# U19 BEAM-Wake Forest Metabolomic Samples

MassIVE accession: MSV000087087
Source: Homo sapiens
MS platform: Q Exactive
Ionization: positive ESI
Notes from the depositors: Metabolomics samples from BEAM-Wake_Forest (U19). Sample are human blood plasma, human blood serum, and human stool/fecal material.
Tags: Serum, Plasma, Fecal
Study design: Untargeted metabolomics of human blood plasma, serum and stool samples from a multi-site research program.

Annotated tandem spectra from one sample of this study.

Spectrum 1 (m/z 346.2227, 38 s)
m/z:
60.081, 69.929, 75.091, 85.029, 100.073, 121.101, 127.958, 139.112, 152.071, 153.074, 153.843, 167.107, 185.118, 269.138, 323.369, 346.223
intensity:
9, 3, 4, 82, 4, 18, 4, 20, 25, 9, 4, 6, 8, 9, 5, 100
Level 3: CAR 10:1;O2 | C17H31NO6 | [M+H]+.
Assigned peaks: 60.081 C3H10N+ | 85.029 C4H5O2+ | 121.101 C9H13+ | 139.112 C9H15O+ | 152.071 C8H10NO2+ | 167.107 C10H15O2+ | 185.118 C10H17O3+ | 346.223 C17H32NO6+ precursor

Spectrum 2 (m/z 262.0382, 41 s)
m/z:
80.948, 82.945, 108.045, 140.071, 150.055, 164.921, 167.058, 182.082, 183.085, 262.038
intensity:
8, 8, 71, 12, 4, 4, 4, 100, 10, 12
C9H12NO6S+; most likely C9H11NO6S as [M+H]+. No structure assigned. Likely class: Organic sulfuric acids and derivatives.
Candidates for C9H11NO6S [M+H]+, with the chance of each: (4-acetamido-2-methoxyphenyl) hydrogen sulfate, COc1cc(NC(C)=O)ccc1OS(=O)(=O)O, p=0.28 | COc1ccc(NC(C)=O)cc1OS(=O)(=O)O (in silico), p=0.15 | none of these, p=0.57
Assigned peaks: 108.045 C6H6NO+ | 140.071 C7H10NO2+ | 150.055 C8H8NO2+ | 182.082 C9H12NO3+ loss of SO3 | 262.038 C9H12NO6S+ precursor

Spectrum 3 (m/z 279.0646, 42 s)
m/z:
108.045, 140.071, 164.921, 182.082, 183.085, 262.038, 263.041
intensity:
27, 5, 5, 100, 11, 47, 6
C9H15N2O6S+; most likely C9H11NO6S as [M+NH4]+. No structure assigned. Likely class: Organic sulfuric acids and derivatives.
Candidates for C9H11NO6S [M+NH4]+, with the chance of each: (4-acetamido-2-methoxyphenyl) hydrogen sulfate, COc1cc(NC(C)=O)ccc1OS(=O)(=O)O, p=0.17 | COc1ccc(NC(C)=O)cc1OS(=O)(=O)O (in silico), p=0.09 | 2-methoxyacetaminophen sulfate, COc1cc(OS(=O)(=O)O)ccc1NC(C)=O, p=0.04 | none of these, p=0.70
Assigned peaks: 108.045 C6H6NO+ | 140.071 C7H10NO2+ | 182.082 C9H12NO3+ loss of H3NO3S | 262.038 C9H12NO6S+ loss of NH3

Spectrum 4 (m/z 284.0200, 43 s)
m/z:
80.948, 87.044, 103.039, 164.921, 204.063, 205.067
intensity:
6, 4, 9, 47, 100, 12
C9H11NNaO6S+; most likely C9H11NO6S as [M+Na]+. No structure assigned. Likely class: Organic sulfuric acids and derivatives. This ion alone may not settle the call.
Assigned peaks: 87.044 C4H7O2+ | 103.039 C4H7O3+ | 204.063 C9H11NNaO3+ loss of SO3

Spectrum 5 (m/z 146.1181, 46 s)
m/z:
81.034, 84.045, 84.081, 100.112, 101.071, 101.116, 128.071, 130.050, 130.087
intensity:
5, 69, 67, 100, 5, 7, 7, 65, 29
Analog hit: a known compound | CC(O)CNC(C)C(=O)O | [M+H]+ | delta -1.9793 | +CH2 -O. 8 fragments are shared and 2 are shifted. So [M+H]+ of C7H15NO2. The formula is firmer than the structure.
Assigned peaks: 84.045 C4H6NO+ loss of C3H10O | 84.081 C5H10N+ loss of C2H6O2 | 100.112 C6H14N+ loss of CH2O2 | 130.087 C6H12NO2+ loss of CH4

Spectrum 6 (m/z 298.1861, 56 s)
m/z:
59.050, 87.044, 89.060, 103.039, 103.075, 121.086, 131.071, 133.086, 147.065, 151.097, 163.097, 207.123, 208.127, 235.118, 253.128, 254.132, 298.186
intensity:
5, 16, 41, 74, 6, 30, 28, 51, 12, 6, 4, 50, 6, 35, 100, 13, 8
C12H28NO7+; most likely C12H24O7 as [M+NH4]+. No structure assigned. Likely class: Carboxylic acids and derivatives.
Candidates for C12H24O7 [M+NH4]+, with the chance of each: CCOC(=O)COCCOCCOCCOCCO, p=0.48 | none of these, p=0.52
Assigned peaks: 59.050 C3H7O+ | 87.044 C4H7O2+ | 89.060 C4H9O2+ | 103.039 C4H7O3+ | 103.075 C5H11O2+ | 121.086 C5H13O3+ | 131.071 C6H11O3+ | 133.086 C6H13O3+ | 147.065 C6H11O4+ | 151.097 C6H15O4+ | 163.097 C7H15O4+ | 207.123 C9H19O5+ loss of C3H9NO2 | 235.118 C10H19O6+ loss of C2H9NO | 253.128 C10H21O7+ loss of C2H7N | 298.186 C12H28NO7+ precursor

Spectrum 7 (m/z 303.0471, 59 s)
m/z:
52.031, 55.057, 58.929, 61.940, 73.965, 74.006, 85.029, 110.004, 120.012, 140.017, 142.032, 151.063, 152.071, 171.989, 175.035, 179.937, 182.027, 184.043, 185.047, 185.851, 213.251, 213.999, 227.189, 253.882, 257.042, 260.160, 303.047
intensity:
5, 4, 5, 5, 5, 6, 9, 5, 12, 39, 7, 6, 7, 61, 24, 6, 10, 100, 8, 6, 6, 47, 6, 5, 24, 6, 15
C11H15N2O4S2+; most likely C11H14N2O4S2 as [M+H]+. No structure assigned.
Candidates for C11H14N2O4S2 [M+H]+, with the chance of each: CC(=O)Nc1ccc(O)c(SSCC(N)C(=O)O)c1 (in silico), p=0.19 | CC(=O)Nc1ccc(O)cc1SSCC(N)C(=O)O (in silico), p=0.03 | none of these, p=0.78
Assigned peaks: 74.006 C2H4NS+ | 85.029 C4H5O2+ | 120.012 C3H6NO2S+ | 140.017 C6H6NOS+ | 142.032 C6H8NOS+ | 152.071 C8H10NO2+ | 171.989 C6H6NOS2+ | 182.027 C8H8NO2S+ | 184.043 C8H10NO2S+ | 213.999 C8H8NO2S2+ loss of C3H7NO2 | 257.042 C10H13N2O2S2+ loss of CH2O2 | 303.047 C11H15N2O4S2+ precursor

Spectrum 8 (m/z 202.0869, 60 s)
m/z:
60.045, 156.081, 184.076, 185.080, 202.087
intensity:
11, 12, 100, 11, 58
Level 4: C12H11NO2 | [M+H]+.
Assigned peaks: 60.045 C2H6NO+ | 156.081 C11H10N+ loss of CH2O2 | 184.076 C12H10NO+ loss of H2O | 202.087 C12H12NO2+ precursor

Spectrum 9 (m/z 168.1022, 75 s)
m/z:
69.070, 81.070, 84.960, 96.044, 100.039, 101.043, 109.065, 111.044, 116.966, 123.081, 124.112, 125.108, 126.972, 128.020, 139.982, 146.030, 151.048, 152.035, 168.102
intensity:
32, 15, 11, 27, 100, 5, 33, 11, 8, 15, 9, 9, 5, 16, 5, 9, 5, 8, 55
Ion formula C9H14NO2+; adduct and structure open.
Assigned peaks: 69.070 C5H9+ loss of C4H5NO2 | 81.070 C6H9+ loss of C3H5NO2 | 96.044 C5H6NO+ loss of C4H8O | 100.039 C4H6NO2+ loss of C5H8 | 109.065 C7H9O+ loss of C2H5NO | 111.044 C6H7O2+ loss of C3H7N | 123.081 C8H11O+ loss of CH3NO | 124.112 C8H14N+ loss of CO2 | 168.102 C9H14NO2+ precursor

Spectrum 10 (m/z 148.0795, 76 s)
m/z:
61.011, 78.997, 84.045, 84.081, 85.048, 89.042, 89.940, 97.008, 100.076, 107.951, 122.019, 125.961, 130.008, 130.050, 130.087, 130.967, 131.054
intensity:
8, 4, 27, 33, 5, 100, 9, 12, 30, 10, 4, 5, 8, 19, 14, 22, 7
C6H14NOS+; most likely C6H13NOS as [M+H]+. No structure assigned.
Candidates for C6H13NOS [M+H]+, with the chance of each: N-(3-methylsulfanylpropyl)acetamide, CSCCCNC(C)=O, p=0.17 | none of these, p=0.83
Assigned peaks: 61.011 C2H5S+ loss of C4H9NO | 84.045 C4H6NO+ loss of C2H8S | 84.081 C5H10N+ loss of CH4OS | 89.042 C4H9S+ loss of C2H5NO | 100.076 C5H10NO+ loss of CH4S

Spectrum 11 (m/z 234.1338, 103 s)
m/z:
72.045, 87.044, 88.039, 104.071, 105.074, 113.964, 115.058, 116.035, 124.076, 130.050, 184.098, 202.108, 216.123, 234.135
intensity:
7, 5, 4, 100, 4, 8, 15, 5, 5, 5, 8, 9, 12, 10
C10H20NO5+; most likely C10H19NO5 as [M+H]+. No structure assigned. Likely class: Carboxylic acids and derivatives.
Candidates for C10H19NO5 [M+H]+, with the chance of each: Methyl pantothenate, COC(=O)CCNC(=O)C(O)C(C)(C)CO, p=0.44 | none of these, p=0.56
Assigned peaks: 72.045 C3H6NO+ | 87.044 C4H7O2+ | 88.039 C3H6NO2+ | 104.071 C4H10NO2+ | 116.035 C4H6NO3+ | 124.076 C7H10NO+ | 130.050 C5H8NO3+ | 184.098 C9H14NO3+ loss of CH6O2 | 202.108 C9H16NO4+ loss of CH4O | 216.123 C10H18NO4+ loss of H2O | 234.135 C10H20NO5+ precursor

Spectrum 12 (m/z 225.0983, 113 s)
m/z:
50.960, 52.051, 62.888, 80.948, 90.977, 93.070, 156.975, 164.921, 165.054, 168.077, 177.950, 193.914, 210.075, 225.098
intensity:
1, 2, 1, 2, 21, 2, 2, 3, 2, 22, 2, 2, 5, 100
C9H13N4O3+; most likely C9H12N4O3 as [M+H]+. No structure assigned. Likely class: Imidazopyrimidines.
Candidates for C9H12N4O3 [M+H]+, with the chance of each: Theacrine, Cn1c(=O)c2c(n(C)c1=O)n(C)c(=O)n2C, p=0.43 | 8-methoxy-1,3,7-trimethylpurine-2,6-dione, COc1nc2c(c(=O)n(C)c(=O)n2C)n1C, p=0.12 | 8-methoxy-1,3,9-trimethylpurine-2,6-dione, COc1nc2c(=O)n(C)c(=O)n(C)c2n1C, p=0.06 | 2-methoxy-3,7,9-trimethylpurine-6,8-dione, COc1nc(=O)c2c(n1C)n(C)c(=O)n2C, p=0.05 | Methylliberine, COc1nc2c(c(=O)n1C)n(C)c(=O)n2C, p=0.04 | none of these, p=0.30
Assigned peaks: 93.070 C7H9+ | 168.077 C7H10N3O2+ loss of C2H3NO | 210.075 C8H10N4O3+• | 225.098 C9H13N4O3+ precursor

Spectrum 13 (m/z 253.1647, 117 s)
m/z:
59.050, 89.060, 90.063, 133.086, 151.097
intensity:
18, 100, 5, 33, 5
C11H25O6+; most likely C11H24O6 as [M+H]+. No structure assigned. Likely class: Organooxygen compounds.
Candidates for C11H24O6 [M+H]+, with the chance of each: CC(CO)OCCOCCOCCOCCO (in silico), p=0.11 | none of these, p=0.89
Assigned peaks: 59.050 C3H7O+ | 89.060 C4H9O2+ | 133.086 C6H13O3+ | 151.097 C6H15O4+

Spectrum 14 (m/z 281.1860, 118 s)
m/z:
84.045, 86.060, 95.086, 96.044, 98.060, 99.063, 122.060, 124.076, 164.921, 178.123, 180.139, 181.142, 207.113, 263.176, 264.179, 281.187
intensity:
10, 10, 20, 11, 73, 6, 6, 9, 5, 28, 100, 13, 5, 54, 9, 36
Ion formula C15H25N2O3+; adduct and structure open.
Assigned peaks: 84.045 C4H6NO+ | 86.060 C4H8NO+ | 95.086 C7H11+ | 96.044 C5H6NO+ | 98.060 C5H8NO+ | 122.060 C7H8NO+ | 124.076 C7H10NO+ | 178.123 C11H16NO+ | 180.139 C11H18NO+ | 207.113 C11H15N2O2+ loss of C4H10O | 263.176 C15H23N2O2+ loss of H2O | 281.187 C15H25N2O3+ precursor

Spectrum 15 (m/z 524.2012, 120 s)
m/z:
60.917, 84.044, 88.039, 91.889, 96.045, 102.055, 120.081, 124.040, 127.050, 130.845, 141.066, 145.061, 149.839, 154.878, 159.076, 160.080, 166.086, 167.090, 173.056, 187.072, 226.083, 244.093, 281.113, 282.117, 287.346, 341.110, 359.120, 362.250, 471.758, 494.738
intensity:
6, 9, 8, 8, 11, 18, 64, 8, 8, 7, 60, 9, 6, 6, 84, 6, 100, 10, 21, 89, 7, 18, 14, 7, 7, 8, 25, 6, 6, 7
C22H30N5O10+; most likely C22H29N5O10 as [M+H]+. No structure assigned.
Assigned peaks: 84.044 C4H6NO+ | 88.039 C3H6NO2+ | 96.045 C5H6NO+ | 102.055 C4H8NO2+ | 120.081 C8H10N+ | 124.040 C6H6NO2+ | 127.050 C5H7N2O2+ | 141.066 C6H9N2O2+ | 145.061 C5H9N2O3+ | 159.076 C6H11N2O3+ | 166.086 C9H12NO2+ | 173.056 C6H9N2O4+ | 187.072 C7H11N2O4+ | 226.083 C9H12N3O4+ | 244.093 C9H14N3O5+ | 281.113 C13H17N2O5+ | 341.110 C13H17N4O7+ | 359.120 C13H19N4O8+

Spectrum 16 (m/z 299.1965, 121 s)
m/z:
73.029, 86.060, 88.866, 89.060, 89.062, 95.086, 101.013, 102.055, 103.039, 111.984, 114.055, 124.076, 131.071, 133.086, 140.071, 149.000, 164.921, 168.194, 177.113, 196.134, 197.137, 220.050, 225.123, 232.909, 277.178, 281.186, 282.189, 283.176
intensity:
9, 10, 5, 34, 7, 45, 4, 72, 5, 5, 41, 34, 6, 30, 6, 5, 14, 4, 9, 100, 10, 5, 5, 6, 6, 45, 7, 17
Best ion formula, uncertain: C15H27N2O4+.
Assigned peaks: 73.029 C3H5O2+ | 86.060 C4H8NO+ | 95.086 C7H11+ | 102.055 C4H8NO2+ | 103.039 C4H7O3+ | 114.055 C5H8NO2+ | 124.076 C7H10NO+ | 131.071 C6H11O3+ | 140.071 C7H10NO2+ | 196.134 C11H18NO2+ | 225.123 C11H17N2O3+ loss of C4H10O | 281.186 C15H25N2O3+ loss of H2O

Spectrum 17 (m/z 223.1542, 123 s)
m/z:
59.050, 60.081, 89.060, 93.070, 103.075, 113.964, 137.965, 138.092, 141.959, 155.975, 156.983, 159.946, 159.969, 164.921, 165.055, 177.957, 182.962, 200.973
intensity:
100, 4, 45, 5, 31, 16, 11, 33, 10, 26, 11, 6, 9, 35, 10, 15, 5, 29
C10H23O5+; most likely C10H22O5 as [M+H]+. No structure assigned. Likely class: Organooxygen compounds.
Candidates for C10H22O5 [M+H]+, with the chance of each: Tetraglyme, COCCOCCOCCOCCOC, p=0.30 | none of these, p=0.70
Assigned peaks: 59.050 C3H7O+ | 89.060 C4H9O2+ | 93.070 C7H9+ | 103.075 C5H11O2+

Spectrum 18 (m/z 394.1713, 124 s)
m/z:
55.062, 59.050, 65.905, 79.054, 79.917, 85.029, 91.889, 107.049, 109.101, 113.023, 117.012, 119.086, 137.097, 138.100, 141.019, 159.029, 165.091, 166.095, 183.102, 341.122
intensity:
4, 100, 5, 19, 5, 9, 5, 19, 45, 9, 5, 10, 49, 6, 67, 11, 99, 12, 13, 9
C16H28NO10+; most likely C16H24O10 as [M+NH4]+. No structure assigned.
Assigned peaks: 59.050 C3H7O+ | 79.054 C6H7+ | 85.029 C4H5O2+ | 107.049 C7H7O+ | 109.101 C8H13+ | 113.023 C5H5O3+ | 119.086 C9H11+ | 137.097 C9H13O+ | 141.019 C6H5O4+ | 159.029 C6H7O5+ | 165.091 C10H13O2+ | 183.102 C10H15O3+
